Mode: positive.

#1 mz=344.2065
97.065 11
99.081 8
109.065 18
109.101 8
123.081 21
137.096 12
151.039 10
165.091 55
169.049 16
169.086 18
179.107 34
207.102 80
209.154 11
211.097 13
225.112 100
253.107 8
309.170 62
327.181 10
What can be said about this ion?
Ion C17H30NO6+, likely [M+NH4]+ of C17H26O6; structure open. tR 471 s.
Peak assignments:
  97.065: C6H9O+
  99.081: C6H11O+
  109.065: C7H9O+
  109.101: C8H13+
  151.039: C8H7O3+
  165.091: C10H13O2+
  169.049: C8H9O4+
  169.086: C9H13O3+
  179.107: C11H15O2+
  209.154: C13H21O2+
  211.097: C11H15O4+
  225.112: C12H17O4+
  309.170: C17H25O5+ loss of H2O + NH3
  327.181: C17H27O6+ loss of NH3

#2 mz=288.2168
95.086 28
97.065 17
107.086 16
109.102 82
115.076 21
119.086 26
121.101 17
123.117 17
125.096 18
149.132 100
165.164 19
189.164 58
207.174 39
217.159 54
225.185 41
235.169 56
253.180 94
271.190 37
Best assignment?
Ion C15H30NO4+, likely [M+NH4]+ of C15H26O4; structure open. tR 471 s.
Peak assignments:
  95.086: C7H11+
  97.065: C6H9O+
  107.086: C8H11+
  109.102: C8H13+
  115.076: C6H11O2+
  119.086: C9H11+
  123.117: C9H15+
  125.096: C8H13O+
  149.132: C11H17+
  165.164: C12H21+
  189.164: C14H21+ loss of CH9NO4
  207.174: C14H23O+ loss of CH7NO3
  217.159: C15H21O+ loss of H9NO3
  225.185: C14H25O2+ loss of CH5NO2
  235.169: C15H23O2+ loss of 2 H2O + NH3
  253.180: C15H25O3+ loss of H2O + NH3

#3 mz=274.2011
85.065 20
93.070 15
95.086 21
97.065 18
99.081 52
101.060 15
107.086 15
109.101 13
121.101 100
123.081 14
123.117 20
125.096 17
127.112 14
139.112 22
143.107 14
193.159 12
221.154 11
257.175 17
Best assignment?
Composition C14H28NO4+; not identified further. tR 472 s.
Peak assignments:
  85.065: C5H9O+
  93.070: C7H9+
  95.086: C7H11+
  97.065: C6H9O+
  99.081: C6H11O+
  101.060: C5H9O2+
  107.086: C8H11+
  109.101: C8H13+
  123.117: C9H15+
  125.096: C8H13O+
  127.112: C8H15O+
  139.112: C9H15O+
  143.107: C8H15O2+
  193.159: C13H21O+ loss of CH7NO3
  221.154: C14H21O2+ loss of 2 H2O + NH3
  257.175: C14H25O4+ loss of NH3

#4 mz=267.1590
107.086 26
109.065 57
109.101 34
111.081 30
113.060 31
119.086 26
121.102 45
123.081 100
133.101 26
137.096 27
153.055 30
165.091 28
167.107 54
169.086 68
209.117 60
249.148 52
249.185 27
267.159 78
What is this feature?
Composition C15H23O4+; not identified further. tR 473 s.
Peak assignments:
  107.086: C8H11+
  109.065: C7H9O+
  109.101: C8H13+
  111.081: C7H11O+
  113.060: C6H9O2+
  119.086: C9H11+
  133.101: C10H13+
  153.055: C8H9O3+
  165.091: C10H13O2+
  167.107: C10H15O2+
  169.086: C9H13O3+ loss of C6H10O
  209.117: C12H17O3+ loss of C3H6O
  249.148: C15H21O3+ loss of H2O
  267.159: C15H23O4+ precursor
Structure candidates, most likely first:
  Dihydroartemisinin, CC1CCC2C(C)C(O)OC3OC4(C)CCC1C32OO4 as [M+H-H2O]+ (14%)
  Deoxyartemisinin, CC1CCC2C(C)C(=O)OC3OC4(C)CCC1C32O4 as [M+H]+ (5%)
  CC1=COC2OC3(C)CCC4C(C)CCC1C24OO3 as [M+H]+ (3%)
  CC(=CCC1(C)CC(=O)CC(C)(C)C1=O)CC(=O)O as [M+H]+ (3%)
  none of these (75%)

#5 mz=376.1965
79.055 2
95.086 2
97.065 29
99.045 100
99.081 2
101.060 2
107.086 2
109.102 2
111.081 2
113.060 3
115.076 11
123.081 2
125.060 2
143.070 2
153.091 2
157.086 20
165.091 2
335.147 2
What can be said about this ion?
Composition C17H30NO8+; not identified further. tR 478 s.
Peak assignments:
  97.065: C6H9O+
  99.045: C5H7O2+
  115.076: C6H11O2+
  157.086: C8H13O3+

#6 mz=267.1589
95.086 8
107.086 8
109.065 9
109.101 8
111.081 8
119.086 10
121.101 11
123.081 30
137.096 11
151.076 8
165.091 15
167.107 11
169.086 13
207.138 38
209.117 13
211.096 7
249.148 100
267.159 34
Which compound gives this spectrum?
Composition C15H23O4+; not identified further. tR 478 s.
Peak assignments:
  95.086: C7H11+
  107.086: C8H11+
  109.065: C7H9O+
  109.101: C8H13+
  111.081: C7H11O+
  119.086: C9H11+
  151.076: C9H11O2+
  165.091: C10H13O2+
  167.107: C10H15O2+
  169.086: C9H13O3+ loss of C6H10O
  207.138: C13H19O2+ loss of C2H4O2
  209.117: C12H17O3+ loss of C3H6O
  249.148: C15H21O3+ loss of H2O
  267.159: C15H23O4+ precursor

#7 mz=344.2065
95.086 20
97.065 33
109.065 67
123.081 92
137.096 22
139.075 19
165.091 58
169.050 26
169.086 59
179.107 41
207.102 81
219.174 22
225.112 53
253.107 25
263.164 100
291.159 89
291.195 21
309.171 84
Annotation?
Ion C17H30NO6+, likely [M+NH4]+ of C17H26O6; structure open. tR 479 s.
Peak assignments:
  95.086: C7H11+
  97.065: C6H9O+
  109.065: C7H9O+
  139.075: C8H11O2+
  165.091: C10H13O2+
  169.050: C8H9O4+
  169.086: C9H13O3+
  179.107: C11H15O2+
  219.174: C15H23O+
  225.112: C12H17O4+
  263.164: C16H23O3+ loss of CH7NO3
  291.159: C17H23O4+ loss of 2 H2O + NH3
  309.171: C17H25O5+ loss of H2O + NH3

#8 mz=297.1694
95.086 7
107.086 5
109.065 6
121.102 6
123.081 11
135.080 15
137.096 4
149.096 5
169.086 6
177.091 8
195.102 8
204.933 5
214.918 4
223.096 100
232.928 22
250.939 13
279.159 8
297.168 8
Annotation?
Composition C16H25O5+; not identified further. tR 479 s.
Peak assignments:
  95.086: C7H11+
  107.086: C8H11+
  109.065: C7H9O+
  135.080: C9H11O+
  149.096: C10H13O+
  169.086: C9H13O3+
  177.091: C11H13O2+
  195.102: C11H15O3+
  223.096: C12H15O4+ loss of C4H10O
  297.168: C16H25O5+ precursor

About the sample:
Mass spectrometer: Q Exactive
Sample: run type: blank; method: positive mode
Title: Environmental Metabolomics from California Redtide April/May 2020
